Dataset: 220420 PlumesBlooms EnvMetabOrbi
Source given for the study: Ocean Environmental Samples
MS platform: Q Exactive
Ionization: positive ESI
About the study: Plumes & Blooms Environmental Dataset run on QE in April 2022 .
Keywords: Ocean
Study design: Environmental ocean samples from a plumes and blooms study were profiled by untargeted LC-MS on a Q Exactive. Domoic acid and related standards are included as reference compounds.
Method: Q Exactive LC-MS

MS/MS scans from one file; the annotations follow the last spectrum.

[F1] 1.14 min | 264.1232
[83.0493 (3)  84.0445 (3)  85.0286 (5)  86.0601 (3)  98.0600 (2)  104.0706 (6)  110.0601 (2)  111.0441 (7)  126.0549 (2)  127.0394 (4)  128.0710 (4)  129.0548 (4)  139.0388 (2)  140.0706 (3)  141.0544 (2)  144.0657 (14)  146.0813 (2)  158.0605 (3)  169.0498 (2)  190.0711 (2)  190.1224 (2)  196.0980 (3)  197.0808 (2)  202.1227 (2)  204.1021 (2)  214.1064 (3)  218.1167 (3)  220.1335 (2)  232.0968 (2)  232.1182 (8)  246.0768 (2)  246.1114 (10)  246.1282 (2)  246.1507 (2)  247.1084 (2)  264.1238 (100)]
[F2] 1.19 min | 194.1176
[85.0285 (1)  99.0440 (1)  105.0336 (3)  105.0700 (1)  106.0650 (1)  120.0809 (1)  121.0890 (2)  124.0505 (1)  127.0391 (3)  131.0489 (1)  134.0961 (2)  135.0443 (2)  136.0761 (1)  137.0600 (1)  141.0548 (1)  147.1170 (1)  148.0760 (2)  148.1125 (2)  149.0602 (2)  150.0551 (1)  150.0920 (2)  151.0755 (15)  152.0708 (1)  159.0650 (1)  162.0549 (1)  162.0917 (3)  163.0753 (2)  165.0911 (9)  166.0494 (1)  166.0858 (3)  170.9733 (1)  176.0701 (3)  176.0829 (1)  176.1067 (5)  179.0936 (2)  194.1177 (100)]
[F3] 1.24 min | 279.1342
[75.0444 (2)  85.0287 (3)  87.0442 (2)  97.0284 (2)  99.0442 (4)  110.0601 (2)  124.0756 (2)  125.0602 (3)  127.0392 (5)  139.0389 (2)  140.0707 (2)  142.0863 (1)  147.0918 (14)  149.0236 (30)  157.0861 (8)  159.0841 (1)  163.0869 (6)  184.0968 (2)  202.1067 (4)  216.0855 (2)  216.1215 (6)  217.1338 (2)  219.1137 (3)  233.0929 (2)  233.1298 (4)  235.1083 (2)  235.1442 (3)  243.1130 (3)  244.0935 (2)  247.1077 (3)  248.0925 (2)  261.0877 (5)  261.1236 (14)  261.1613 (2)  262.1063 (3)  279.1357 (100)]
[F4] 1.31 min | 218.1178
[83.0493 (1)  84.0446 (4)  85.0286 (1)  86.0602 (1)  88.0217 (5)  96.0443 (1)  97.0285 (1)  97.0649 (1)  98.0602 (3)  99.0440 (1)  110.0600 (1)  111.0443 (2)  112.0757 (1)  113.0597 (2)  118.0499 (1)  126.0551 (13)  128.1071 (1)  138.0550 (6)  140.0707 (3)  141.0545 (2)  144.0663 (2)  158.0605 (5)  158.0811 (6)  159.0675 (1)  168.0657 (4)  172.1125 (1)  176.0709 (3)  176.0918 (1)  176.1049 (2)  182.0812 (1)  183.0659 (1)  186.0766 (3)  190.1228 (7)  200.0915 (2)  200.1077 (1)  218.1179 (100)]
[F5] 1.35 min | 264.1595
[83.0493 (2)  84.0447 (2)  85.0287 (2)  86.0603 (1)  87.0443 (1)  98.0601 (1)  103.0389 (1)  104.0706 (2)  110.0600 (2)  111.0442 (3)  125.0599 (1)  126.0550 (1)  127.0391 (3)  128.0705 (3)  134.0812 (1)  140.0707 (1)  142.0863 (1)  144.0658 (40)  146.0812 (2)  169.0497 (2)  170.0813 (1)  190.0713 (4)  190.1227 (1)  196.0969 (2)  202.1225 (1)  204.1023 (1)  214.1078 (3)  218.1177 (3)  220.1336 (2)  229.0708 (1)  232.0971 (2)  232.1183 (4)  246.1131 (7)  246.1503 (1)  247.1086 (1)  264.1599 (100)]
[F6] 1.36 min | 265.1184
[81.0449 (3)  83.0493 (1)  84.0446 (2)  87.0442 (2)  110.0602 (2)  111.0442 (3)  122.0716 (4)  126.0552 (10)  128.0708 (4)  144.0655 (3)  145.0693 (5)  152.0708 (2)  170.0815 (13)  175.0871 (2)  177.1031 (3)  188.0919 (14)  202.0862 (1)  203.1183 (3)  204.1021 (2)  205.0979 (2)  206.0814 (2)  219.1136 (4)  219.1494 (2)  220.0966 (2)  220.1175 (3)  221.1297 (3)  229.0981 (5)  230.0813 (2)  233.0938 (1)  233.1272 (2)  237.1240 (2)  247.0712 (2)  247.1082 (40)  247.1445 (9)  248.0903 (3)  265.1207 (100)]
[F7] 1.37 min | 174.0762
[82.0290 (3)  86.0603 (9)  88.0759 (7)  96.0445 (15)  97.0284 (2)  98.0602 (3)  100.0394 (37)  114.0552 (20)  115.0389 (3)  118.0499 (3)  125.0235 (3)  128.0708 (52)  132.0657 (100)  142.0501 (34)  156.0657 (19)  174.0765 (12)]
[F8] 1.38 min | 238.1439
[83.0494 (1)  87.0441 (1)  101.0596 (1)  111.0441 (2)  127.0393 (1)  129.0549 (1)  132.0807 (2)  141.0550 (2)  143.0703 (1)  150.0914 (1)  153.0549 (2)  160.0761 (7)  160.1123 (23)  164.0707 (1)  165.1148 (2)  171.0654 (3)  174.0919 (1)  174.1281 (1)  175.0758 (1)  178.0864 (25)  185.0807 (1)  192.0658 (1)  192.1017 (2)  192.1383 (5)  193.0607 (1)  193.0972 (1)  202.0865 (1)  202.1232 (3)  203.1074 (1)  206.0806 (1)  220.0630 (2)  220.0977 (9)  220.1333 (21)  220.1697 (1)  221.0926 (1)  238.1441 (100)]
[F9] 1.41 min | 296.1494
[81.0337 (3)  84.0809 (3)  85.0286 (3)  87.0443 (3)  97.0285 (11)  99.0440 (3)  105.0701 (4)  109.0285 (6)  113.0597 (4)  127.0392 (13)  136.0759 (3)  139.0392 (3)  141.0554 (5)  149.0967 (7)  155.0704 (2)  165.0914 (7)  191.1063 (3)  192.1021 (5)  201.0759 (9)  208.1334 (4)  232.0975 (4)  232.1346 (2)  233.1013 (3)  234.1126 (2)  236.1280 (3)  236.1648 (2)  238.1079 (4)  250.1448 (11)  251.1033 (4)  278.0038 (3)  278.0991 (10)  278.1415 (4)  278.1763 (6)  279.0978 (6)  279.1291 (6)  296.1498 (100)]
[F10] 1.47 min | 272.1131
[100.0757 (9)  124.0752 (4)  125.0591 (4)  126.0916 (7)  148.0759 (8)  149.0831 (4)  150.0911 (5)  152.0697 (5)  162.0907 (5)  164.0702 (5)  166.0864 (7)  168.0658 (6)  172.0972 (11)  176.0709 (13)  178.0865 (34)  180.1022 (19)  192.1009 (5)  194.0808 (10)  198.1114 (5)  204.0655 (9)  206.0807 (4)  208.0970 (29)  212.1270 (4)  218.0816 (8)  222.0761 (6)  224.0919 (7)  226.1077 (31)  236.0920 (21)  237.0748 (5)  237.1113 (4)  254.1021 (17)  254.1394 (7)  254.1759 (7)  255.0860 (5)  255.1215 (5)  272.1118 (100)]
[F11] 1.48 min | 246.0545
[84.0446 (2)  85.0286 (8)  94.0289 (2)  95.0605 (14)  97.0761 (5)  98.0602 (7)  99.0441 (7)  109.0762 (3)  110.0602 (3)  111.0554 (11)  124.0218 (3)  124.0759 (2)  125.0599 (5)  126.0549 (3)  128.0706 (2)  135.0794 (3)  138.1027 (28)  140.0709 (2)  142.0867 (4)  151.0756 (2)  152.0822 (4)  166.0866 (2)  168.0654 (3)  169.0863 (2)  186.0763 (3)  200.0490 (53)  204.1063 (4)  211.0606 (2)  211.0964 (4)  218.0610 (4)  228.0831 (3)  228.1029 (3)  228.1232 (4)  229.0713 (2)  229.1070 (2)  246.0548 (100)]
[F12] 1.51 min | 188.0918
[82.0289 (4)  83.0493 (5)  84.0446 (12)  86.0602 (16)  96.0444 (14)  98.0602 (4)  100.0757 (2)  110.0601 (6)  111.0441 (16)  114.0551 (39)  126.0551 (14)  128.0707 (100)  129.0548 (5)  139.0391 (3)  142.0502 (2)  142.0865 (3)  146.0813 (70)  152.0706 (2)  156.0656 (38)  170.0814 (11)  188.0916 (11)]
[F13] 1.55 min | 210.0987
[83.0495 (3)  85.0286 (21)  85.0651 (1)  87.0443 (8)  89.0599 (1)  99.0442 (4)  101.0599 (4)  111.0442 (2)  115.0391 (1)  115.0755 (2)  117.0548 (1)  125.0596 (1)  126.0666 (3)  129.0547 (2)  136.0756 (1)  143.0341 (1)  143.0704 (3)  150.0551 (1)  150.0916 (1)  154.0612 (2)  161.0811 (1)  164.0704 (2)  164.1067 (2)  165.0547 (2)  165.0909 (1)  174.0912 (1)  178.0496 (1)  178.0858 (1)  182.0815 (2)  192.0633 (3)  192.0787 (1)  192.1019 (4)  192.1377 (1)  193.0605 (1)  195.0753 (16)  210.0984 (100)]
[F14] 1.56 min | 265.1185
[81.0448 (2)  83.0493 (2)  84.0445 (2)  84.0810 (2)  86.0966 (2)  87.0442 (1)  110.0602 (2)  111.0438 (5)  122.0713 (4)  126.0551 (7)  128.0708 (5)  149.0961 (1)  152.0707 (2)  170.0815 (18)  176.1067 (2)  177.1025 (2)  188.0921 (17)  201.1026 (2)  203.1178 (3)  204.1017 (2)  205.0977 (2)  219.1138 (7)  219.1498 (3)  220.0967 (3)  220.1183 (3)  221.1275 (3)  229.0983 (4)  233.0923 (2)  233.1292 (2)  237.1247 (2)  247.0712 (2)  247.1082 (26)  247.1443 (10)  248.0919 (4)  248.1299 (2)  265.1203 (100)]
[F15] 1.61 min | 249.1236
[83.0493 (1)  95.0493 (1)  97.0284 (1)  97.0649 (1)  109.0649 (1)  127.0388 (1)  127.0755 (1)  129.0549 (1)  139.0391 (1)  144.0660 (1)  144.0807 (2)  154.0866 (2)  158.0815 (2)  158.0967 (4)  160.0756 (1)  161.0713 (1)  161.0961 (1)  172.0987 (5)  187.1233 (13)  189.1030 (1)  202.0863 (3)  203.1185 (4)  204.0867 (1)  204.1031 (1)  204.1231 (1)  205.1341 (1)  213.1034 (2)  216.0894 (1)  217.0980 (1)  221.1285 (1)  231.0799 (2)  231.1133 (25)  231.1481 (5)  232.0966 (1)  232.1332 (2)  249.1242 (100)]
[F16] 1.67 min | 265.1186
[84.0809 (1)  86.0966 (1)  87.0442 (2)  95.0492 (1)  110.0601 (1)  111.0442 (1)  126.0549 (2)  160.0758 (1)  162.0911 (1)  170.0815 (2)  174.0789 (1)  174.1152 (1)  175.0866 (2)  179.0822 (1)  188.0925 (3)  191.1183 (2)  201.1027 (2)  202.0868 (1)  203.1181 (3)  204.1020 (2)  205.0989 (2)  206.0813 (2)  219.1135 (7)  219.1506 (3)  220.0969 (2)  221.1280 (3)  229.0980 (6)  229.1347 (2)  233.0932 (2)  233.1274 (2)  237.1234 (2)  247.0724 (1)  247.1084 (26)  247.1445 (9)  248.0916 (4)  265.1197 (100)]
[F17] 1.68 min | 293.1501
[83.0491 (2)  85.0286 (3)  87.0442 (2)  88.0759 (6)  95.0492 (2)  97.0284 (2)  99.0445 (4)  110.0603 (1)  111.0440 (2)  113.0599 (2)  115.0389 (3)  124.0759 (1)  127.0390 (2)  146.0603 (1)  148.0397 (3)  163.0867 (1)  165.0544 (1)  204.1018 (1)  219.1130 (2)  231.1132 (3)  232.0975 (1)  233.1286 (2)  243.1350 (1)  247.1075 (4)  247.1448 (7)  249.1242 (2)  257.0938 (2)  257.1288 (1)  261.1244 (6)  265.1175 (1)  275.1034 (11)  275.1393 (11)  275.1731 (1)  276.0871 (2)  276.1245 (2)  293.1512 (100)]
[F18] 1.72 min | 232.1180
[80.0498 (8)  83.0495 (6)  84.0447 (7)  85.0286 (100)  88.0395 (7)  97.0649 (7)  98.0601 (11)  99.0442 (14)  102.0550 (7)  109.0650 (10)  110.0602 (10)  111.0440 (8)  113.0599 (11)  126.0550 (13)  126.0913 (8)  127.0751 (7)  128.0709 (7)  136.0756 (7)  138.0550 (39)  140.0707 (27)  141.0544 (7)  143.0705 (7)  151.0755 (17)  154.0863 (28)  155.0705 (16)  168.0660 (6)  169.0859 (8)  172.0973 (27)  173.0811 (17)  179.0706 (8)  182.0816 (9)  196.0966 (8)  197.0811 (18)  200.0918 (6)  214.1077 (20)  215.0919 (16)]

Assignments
F1 (264.1232): Ion formula C14H18NO4+; adduct and structure open. (p = 1.00).
Fragment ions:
  83.0493 = C5H7O+
  84.0445 = C4H6NO+
  85.0286 = C4H5O2+
  86.0601 = C4H8NO+
  98.0600 = C5H8NO+
  104.0706 = C4H10NO2+
  110.0601 = C6H8NO+
  111.0441 = C6H7O2+
  126.0549 = C6H8NO2+
  127.0394 = C6H7O3+
  128.0710 = C6H10NO2+
  129.0548 = C6H9O3+
  139.0388 = C7H7O3+
  140.0706 = C7H10NO2+
  141.0544 = C7H9O3+
  144.0657 = C6H10NO3+
  146.0813 = C6H12NO3+
  158.0605 = C10H8NO+
  169.0498 = C8H9O4+ (loss of C6H9N)
  190.1224 = C12H16NO+ (loss of C2H2O3)
  197.0808 = C10H13O4+ (loss of C4H5N)
  202.1227 = C13H16NO+ (loss of CH2O3)
  204.1021 = C12H14NO2+ (loss of C2H4O2)
  220.1335 = C13H18NO2+ (loss of CO2)
  232.0968 = C13H14NO3+ (loss of CH4O)
  264.1238 = C14H18NO4+ (precursor)
F2 (194.1176): Likely formula C11H15NO2 ([M+H]+, ion C11H16NO2+). Class: Tetrahydroisoquinolines.
Fragment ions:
  85.0285 = C4H5O2+
  99.0440 = C5H7O2+ (loss of C6H9N)
  105.0336 = C7H5O+ (loss of C4H11NO)
  105.0700 = C8H9+ (loss of C3H7NO2)
  106.0650 = C7H8N+ (loss of C4H8O2)
  120.0809 = C8H10N+ (loss of C3H6O2)
  121.0890 = C8H11N+•
  131.0489 = C9H7O+ (loss of C2H9NO)
  134.0961 = C9H12N+ (loss of C2H4O2)
  135.0443 = C8H7O2+ (loss of C3H9N)
  136.0761 = C8H10NO+ (loss of C3H6O)
  137.0600 = C8H9O2+ (loss of C3H7N)
  148.0760 = C9H10NO+ (loss of C2H6O)
  148.1125 = C10H14N+ (loss of CH2O2)
  149.0602 = C9H9O2+ (loss of C2H7N)
  150.0551 = C8H8NO2+ (loss of C3H8)
  150.0920 = C9H12NO+ (loss of C2H4O)
  151.0755 = C9H11O2+ (loss of C2H5N)
  152.0708 = C8H10NO2+ (loss of C3H6)
  162.0917 = C10H12NO+ (loss of CH4O)
  163.0753 = C10H11O2+ (loss of CH5N)
  165.0911 = C10H13O2+ (loss of CH3N)
  166.0858 = C9H12NO2+ (loss of C2H4)
  176.1067 = C11H14NO+ (loss of H2O)
  179.0936 = C10H13NO2+•
  194.1177 = C11H16NO2+ (precursor)
Possible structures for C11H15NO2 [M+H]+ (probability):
  7-methoxy-2-methyl-3,4-dihydro-1H-isoquinolin-6-ol, COc1cc2c(cc1O)CCN(C)C2 (21%)
  Corypalline, COc1cc2c(cc1O)CN(C)CC2 (15%)
  5-methoxy-2-methyl-3,4-dihydro-1H-isoquinolin-7-ol, COc1cc(O)cc2c1CCN(C)C2 (6%)
  n-methylsalsolinol, CC1c2cc(O)c(O)cc2CCN1C (4%)
  not listed (54%)
F3 (279.1342): Likely formula C14H18N2O4 ([M+H]+, ion C14H19N2O4+).
Fragment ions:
  75.0444 = C3H7O2+
  85.0287 = C4H5O2+
  87.0442 = C4H7O2+
  97.0284 = C5H5O2+
  99.0442 = C5H7O2+
  110.0601 = C6H8NO+
  124.0756 = C7H10NO+
  125.0602 = C7H9O2+
  127.0392 = C6H7O3+
  139.0389 = C7H7O3+
  140.0707 = C7H10NO2+
  142.0863 = C7H12NO2+
  147.0918 = C9H11N2+
  149.0236 = C8H5O3+
  157.0861 = C8H13O3+
  163.0869 = C9H11N2O+
  184.0968 = C9H14NO3+ (loss of C5H5NO)
  202.1067 = C9H16NO4+ (loss of C5H3N)
  217.1338 = C13H17N2O+ (loss of CH2O3)
  219.1137 = C12H15N2O2+ (loss of C2H4O2)
  233.0929 = C12H13N2O3+ (loss of C2H6O)
  235.1083 = C12H15N2O3+ (loss of C2H4O)
  235.1442 = C13H19N2O2+ (loss of CO2)
  243.1130 = C14H15N2O2+ (loss of 2 H2O)
  247.1077 = C13H15N2O3+ (loss of CH4O)
  248.0925 = C13H14NO4+ (loss of CH5N)
  261.1236 = C14H17N2O3+ (loss of H2O)
  279.1357 = C14H19N2O4+ (precursor)
Possible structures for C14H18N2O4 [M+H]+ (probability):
  alpha-ribazole, Cc1cc2ncn(C3OC(CO)C(O)C3O)c2cc1C (16%)
  prolyltyrosine, O=C(O)C(Cc1ccc(O)cc1)NC(=O)C1CCCN1 (4%)
  not listed (80%)
F4 (218.1178): Ion formula C13H16NO2+; adduct and structure open.
Fragment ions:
  83.0493 = C5H7O+
  84.0446 = C4H6NO+
  85.0286 = C4H5O2+
  86.0602 = C4H8NO+
  96.0443 = C5H6NO+
  97.0285 = C5H5O2+
  97.0649 = C6H9O+
  98.0602 = C5H8NO+
  99.0440 = C5H7O2+
  110.0600 = C6H8NO+
  111.0443 = C6H7O2+
  112.0757 = C6H10NO+
  113.0597 = C6H9O2+
  126.0551 = C6H8NO2+ (loss of C7H8)
  138.0550 = C7H8NO2+ (loss of C6H8)
  140.0707 = C7H10NO2+ (loss of C6H6)
  158.0605 = C10H8NO+ (loss of C3H8O)
  159.0675 = C10H9NO+•
  172.1125 = C12H14N+ (loss of CH2O2)
  176.0709 = C10H10NO2+ (loss of C3H6)
  190.1228 = C12H16NO+ (loss of CO)
  200.1077 = C13H14NO+ (loss of H2O)
  218.1179 = C13H16NO2+ (precursor)
F5 (264.1595): Ion formula C15H22NO3+; adduct and structure open. (p = 0.95).
Fragment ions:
  83.0493 = C5H7O+
  84.0447 = C4H6NO+
  85.0287 = C4H5O2+
  104.0706 = C4H10NO2+
  111.0442 = C6H7O2+
  127.0391 = C6H7O3+
  128.0705 = C6H10NO2+
  144.0658 = C6H10NO3+
  146.0812 = C6H12NO3+
  196.0969 = C10H14NO3+ (loss of C5H8)
  218.1177 = C13H16NO2+ (loss of C2H6O)
  264.1599 = C15H22NO3+ (precursor)
F6 (265.1184): Unassigned.
F7 (174.0762): Ion formula C7H12NO4+; adduct and structure open. Class: Carboxylic acids and derivatives.
Fragment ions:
  86.0603 = C4H8NO+ (loss of C3H4O3)
  88.0759 = C4H10NO+ (loss of C3H2O3)
  96.0445 = C5H6NO+ (loss of C2H6O3)
  100.0394 = C4H6NO2+ (loss of C3H6O2)
  114.0552 = C5H8NO2+ (loss of C2H4O2)
  128.0708 = C6H10NO2+ (loss of CH2O2)
  132.0657 = C5H10NO3+ (loss of C2H2O)
  142.0501 = C6H8NO3+ (loss of CH4O)
  156.0657 = C7H10NO3+ (loss of H2O)
  174.0765 = C7H12NO4+ (precursor)
F8 (238.1439): Likely formula C13H19NO3 ([M+H]+, ion C13H20NO3+).
Fragment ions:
  83.0494 = C5H7O+
  111.0441 = C6H7O2+
  129.0549 = C6H9O3+
  132.0807 = C9H10N+
  141.0550 = C7H9O3+ (loss of C6H11N)
  143.0703 = C7H11O3+ (loss of C6H9N)
  153.0549 = C8H9O3+ (loss of C5H11N)
  160.0761 = C10H10NO+ (loss of C3H10O2)
  160.1123 = C11H14N+ (loss of C2H6O3)
  164.0707 = C9H10NO2+ (loss of C4H10O)
  174.0919 = C11H12NO+ (loss of C2H8O2)
  178.0864 = C10H12NO2+ (loss of C3H8O)
  192.1017 = C11H14NO2+ (loss of C2H6O)
  192.1383 = C12H18NO+ (loss of CH2O2)
  202.1232 = C13H16NO+ (loss of 2 H2O)
  220.1333 = C13H18NO2+ (loss of H2O)
  238.1441 = C13H20NO3+ (precursor)
F9 (296.1494): Likely formula C15H21NO5 ([M+H]+, ion C15H22NO5+).
Fragment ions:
  81.0337 = C5H5O+
  84.0809 = C5H10N+
  85.0286 = C4H5O2+
  87.0443 = C4H7O2+
  97.0285 = C5H5O2+
  99.0440 = C5H7O2+
  105.0701 = C8H9+
  109.0285 = C6H5O2+
  113.0597 = C6H9O2+
  127.0392 = C6H7O3+
  136.0759 = C8H10NO+
  139.0392 = C7H7O3+
  141.0554 = C7H9O3+
  149.0967 = C10H13O+
  155.0704 = C8H11O3+
  165.0914 = C10H13O2+
  191.1063 = C12H15O2+
  192.1021 = C11H14NO2+
  201.0759 = C9H13O5+ (loss of C6H9N)
  208.1334 = C12H18NO2+ (loss of C3H4O3)
  232.0975 = C13H14NO3+ (loss of C2H8O2)
  234.1126 = C13H16NO3+ (loss of C2H6O2)
  236.1280 = C13H18NO3+ (loss of C2H4O2)
  238.1079 = C12H16NO4+ (loss of C3H6O)
  250.1448 = C14H20NO3+ (loss of CH2O2)
  296.1498 = C15H22NO5+ (precursor)
F10 (272.1131): Likely formula C12H17NO6 ([M+H]+, ion C12H18NO6+).
Fragment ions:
  100.0757 = C5H10NO+
  124.0752 = C7H10NO+
  125.0591 = C7H9O2+
  126.0916 = C7H12NO+
  148.0759 = C9H10NO+
  149.0831 = C9H11NO+•
  150.0911 = C9H12NO+
  162.0907 = C10H12NO+
  164.0702 = C9H10NO2+
  166.0864 = C9H12NO2+
  168.0658 = C8H10NO3+
  172.0972 = C8H14NO3+
  176.0709 = C10H10NO2+ (loss of C2H8O4)
  178.0865 = C10H12NO2+ (loss of C2H6O4)
  180.1022 = C10H14NO2+ (loss of C2H4O4)
  194.0808 = C10H12NO3+ (loss of C2H6O3)
  204.0655 = C11H10NO3+ (loss of CH8O3)
  206.0807 = C11H12NO3+ (loss of CH6O3)
  208.0970 = C11H14NO3+ (loss of CH2O2 + H2O)
  218.0816 = C12H12NO3+ (loss of 3 H2O)
  222.0761 = C11H12NO4+ (loss of CH6O2)
  224.0919 = C11H14NO4+ (loss of CH4O2)
  226.1077 = C11H16NO4+ (loss of CH2O2)
  236.0920 = C12H14NO4+ (loss of 2 H2O)
  254.1021 = C12H16NO5+ (loss of H2O)
  255.0860 = C12H15O6+ (loss of NH3)
  272.1118 = C12H18NO6+ (precursor)
F11 (246.0545): Tentative composition C8H12N3O4S+.
Fragment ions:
  84.0446 = C4H6NO+
  85.0286 = C4H5O2+
  94.0289 = C5H4NO+
  95.0605 = C5H7N2+
  97.0761 = C5H9N2+
  98.0602 = C5H8NO+
  99.0441 = C5H7O2+
  109.0762 = C6H9N2+
  110.0602 = C6H8NO+
  111.0554 = C5H7N2O+
  124.0218 = C6H6NS+
  125.0599 = C7H9O2+
  126.0549 = C6H8NO2+
  128.0706 = C6H10NO2+
  138.1027 = C7H12N3+
  140.0709 = C7H10NO2+
  142.0867 = C7H12NO2+
  152.0822 = C7H10N3O+ (loss of CH2O3S)
  168.0654 = C8H10NO3+ (loss of H2N2OS)
  186.0763 = C8H12NO4+ (loss of N2S)
  200.0490 = C7H10N3O2S+ (loss of CH2O2)
  246.0548 = C8H12N3O4S+ (precursor)
F12 (188.0918): Ion formula C8H14NO4+; adduct and structure open. Class: Organooxygen compounds.
Fragment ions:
  83.0493 = C5H7O+
  84.0446 = C4H6NO+
  86.0602 = C4H8NO+
  96.0444 = C5H6NO+ (loss of C3H8O3)
  98.0602 = C5H8NO+ (loss of C3H6O3)
  110.0601 = C6H8NO+ (loss of C2H6O3)
  111.0441 = C6H7O2+ (loss of C2H7NO2)
  114.0551 = C5H8NO2+ (loss of C3H6O2)
  126.0551 = C6H8NO2+ (loss of C2H6O2)
  128.0707 = C6H10NO2+ (loss of C2H4O2)
  129.0548 = C6H9O3+ (loss of C2H5NO)
  146.0813 = C6H12NO3+ (loss of C2H2O)
  156.0656 = C7H10NO3+ (loss of CH4O)
  170.0814 = C8H12NO3+ (loss of H2O)
  188.0916 = C8H14NO4+ (precursor)
F13 (210.0987): Likely formula C8H11N5O2 ([M+H]+, ion C8H12N5O2+). (p = 0.96).
Fragment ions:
  83.0495 = C5H7O+
  85.0286 = C4H5O2+
  85.0651 = C5H9O+
  87.0443 = C4H7O2+
  99.0442 = C5H7O2+
  101.0599 = C5H9O2+
  126.0666 = C5H8N3O+ (loss of C3H4N2O)
  154.0612 = C6H8N3O2+ (loss of C2H4N2)
  195.0753 = C7H9N5O2+•
  210.0984 = C8H12N5O2+ (precursor)
F14 (265.1185): No annotation.
F15 (249.1236): Ion formula C13H17N2O3+; adduct and structure open.
Fragment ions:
  97.0284 = C5H5O2+
  127.0755 = C7H11O2+
  144.0660 = C6H10NO3+
  144.0807 = C10H10N+
  154.0866 = C8H12NO2+ (loss of C5H5NO)
  158.0815 = C7H12NO3+ (loss of C6H5N)
  158.0967 = C11H12N+ (loss of C2H5NO3)
  161.0713 = C9H9N2O+ (loss of C4H8O2)
  172.0987 = C11H12N2+•
  187.1233 = C12H15N2+ (loss of CH2O3)
  202.0863 = C12H12NO2+ (loss of CH5NO)
  203.1185 = C12H15N2O+ (loss of CH2O2)
  205.1341 = C12H17N2O+ (loss of CO2)
  217.0980 = C12H13N2O2+ (loss of CH4O)
  221.1285 = C12H17N2O2+ (loss of CO)
  231.1133 = C13H15N2O2+ (loss of H2O)
  249.1242 = C13H17N2O3+ (precursor)
F16 (265.1186): Ion formula C13H17N2O4+; adduct and structure open.
Fragment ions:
  84.0809 = C5H10N+
  86.0966 = C5H12N+
  87.0442 = C4H7O2+
  95.0492 = C6H7O+
  110.0601 = C6H8NO+
  111.0442 = C6H7O2+
  126.0549 = C6H8NO2+
  160.0758 = C10H10NO+
  162.0911 = C10H12NO+
  170.0815 = C8H12NO3+ (loss of C5H5NO)
  175.0866 = C10H11N2O+ (loss of C3H6O3)
  179.0822 = C9H11N2O2+ (loss of C4H6O2)
  188.0925 = C8H14NO4+ (loss of C5H3N)
  191.1183 = C11H15N2O+ (loss of C2H2O3)
  201.1027 = C12H13N2O+ (loss of CH2O2 + H2O)
  202.0868 = C12H12NO2+ (loss of CH5NO2)
  203.1181 = C12H15N2O+ (loss of CH2O3)
  204.1020 = C12H14NO2+ (loss of CH3NO2)
  206.0813 = C11H12NO3+ (loss of C2H5NO)
  219.1135 = C12H15N2O2+ (loss of CH2O2)
  220.0969 = C12H14NO3+ (loss of CH3NO)
  221.1280 = C12H17N2O2+ (loss of CO2)
  229.0980 = C13H13N2O2+ (loss of 2 H2O)
  233.0932 = C12H13N2O3+ (loss of CH4O)
  237.1234 = C12H17N2O3+ (loss of CO)
  247.1084 = C13H15N2O3+ (loss of H2O)
  248.0916 = C13H14NO4+ (loss of NH3)
  265.1197 = C13H17N2O4+ (precursor)
F17 (293.1501): Ion formula C15H21N2O4+; adduct and structure open. (p = 1.00).
Fragment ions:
  83.0491 = C5H7O+
  85.0286 = C4H5O2+
  87.0442 = C4H7O2+
  88.0759 = C4H10NO+
  95.0492 = C6H7O+
  97.0284 = C5H5O2+
  99.0445 = C5H7O2+
  110.0603 = C6H8NO+
  111.0440 = C6H7O2+
  113.0599 = C6H9O2+
  115.0389 = C5H7O3+
  124.0759 = C7H10NO+
  127.0390 = C6H7O3+
  146.0603 = C9H8NO+
  148.0397 = C8H6NO2+
  163.0867 = C9H11N2O+
  165.0544 = C9H9O3+
  204.1018 = C12H14NO2+ (loss of C3H7NO2)
  219.1130 = C12H15N2O2+ (loss of C3H6O2)
  231.1132 = C13H15N2O2+ (loss of C2H6O2)
  232.0975 = C13H14NO3+ (loss of C2H7NO)
  233.1286 = C13H17N2O2+ (loss of C2H4O2)
  243.1350 = C11H19N2O4+ (loss of C4H2)
  247.1075 = C13H15N2O3+ (loss of C2H6O)
  247.1448 = C14H19N2O2+ (loss of CH2O2)
  249.1242 = C13H17N2O3+ (loss of C2H4O)
  257.1288 = C15H17N2O2+ (loss of 2 H2O)
  261.1244 = C14H17N2O3+ (loss of CH4O)
  275.1393 = C15H19N2O3+ (loss of H2O)
  293.1512 = C15H21N2O4+ (precursor)
F18 (232.1180): Ion formula C10H18NO5+; adduct and structure open. (p = 1.00).
Fragment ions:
  80.0498 = C5H6N+
  83.0495 = C5H7O+
  84.0447 = C4H6NO+
  85.0286 = C4H5O2+
  88.0395 = C3H6NO2+
  97.0649 = C6H9O+
  98.0601 = C5H8NO+
  99.0442 = C5H7O2+
  102.0550 = C4H8NO2+
  109.0650 = C7H9O+
  110.0602 = C6H8NO+
  111.0440 = C6H7O2+
  113.0599 = C6H9O2+
  126.0550 = C6H8NO2+
  126.0913 = C7H12NO+
  127.0751 = C7H11O2+
  128.0709 = C6H10NO2+
  136.0756 = C8H10NO+ (loss of C2H8O4)
  138.0550 = C7H8NO2+ (loss of C3H10O3)
  140.0707 = C7H10NO2+ (loss of C3H8O3)
  141.0544 = C7H9O3+ (loss of C3H9NO2)
  143.0705 = C7H11O3+ (loss of C3H7NO2)
  151.0755 = C9H11O2+ (loss of CH7NO3)
  154.0863 = C8H12NO2+ (loss of C2H6O3)
  155.0705 = C8H11O3+ (loss of C2H7NO2)
  168.0660 = C8H10NO3+ (loss of C2H8O2)
  169.0859 = C9H13O3+ (loss of CH5NO2)
  172.0973 = C8H14NO3+ (loss of C2H4O2)
  173.0811 = C8H13O4+ (loss of C2H5NO)
  179.0706 = C10H11O3+ (loss of 2 H2O + NH3)
  182.0816 = C9H12NO3+ (loss of CH6O2)
  196.0966 = C10H14NO3+ (loss of 2 H2O)
  197.0811 = C10H13O4+ (loss of H2O + NH3)
  200.0918 = C9H14NO4+ (loss of CH4O)
  214.1077 = C10H16NO4+ (loss of H2O)
  215.0919 = C10H15O5+ (loss of NH3)
